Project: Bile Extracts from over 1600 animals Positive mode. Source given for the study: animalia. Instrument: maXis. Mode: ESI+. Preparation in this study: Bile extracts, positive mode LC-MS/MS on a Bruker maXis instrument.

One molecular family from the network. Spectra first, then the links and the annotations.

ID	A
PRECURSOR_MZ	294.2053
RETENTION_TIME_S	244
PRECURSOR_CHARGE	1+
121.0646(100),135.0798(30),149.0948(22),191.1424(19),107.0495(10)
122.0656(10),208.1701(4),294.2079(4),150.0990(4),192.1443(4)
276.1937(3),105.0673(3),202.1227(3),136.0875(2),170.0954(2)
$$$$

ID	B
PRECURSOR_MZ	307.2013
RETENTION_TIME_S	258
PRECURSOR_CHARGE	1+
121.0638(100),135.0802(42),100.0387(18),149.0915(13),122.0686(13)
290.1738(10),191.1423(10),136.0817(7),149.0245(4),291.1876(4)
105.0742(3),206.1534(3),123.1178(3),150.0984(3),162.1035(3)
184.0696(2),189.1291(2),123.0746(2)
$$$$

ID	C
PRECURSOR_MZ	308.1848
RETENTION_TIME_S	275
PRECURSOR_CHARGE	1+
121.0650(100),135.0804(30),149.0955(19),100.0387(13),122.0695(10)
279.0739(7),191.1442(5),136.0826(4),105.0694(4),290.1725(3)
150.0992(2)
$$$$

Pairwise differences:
C - A: 13.9795 (+O -H2)
C - B: 0.9835 (+O -HN)

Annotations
A: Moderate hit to Embutramide, CCC(CC)(CNC(=O)CCCO)c1cccc(OC)c1; C17H27NO3 as [M+H]+. The formula is firmer than the structure. Ambiguous: Venlafaxine N-Oxide (COc1ccc(C(C[N+](C)(C)[O-])C2(O)CCCCC2)cc1) fits too. (Benzenoids > Benzene and substituted derivatives)
C: Likely formula C17H25NO4 ([M+H]+, ion C17H26NO4+).
B: Likely formula C17H26N2O3 ([M+H]+, ion C17H27N2O3+).
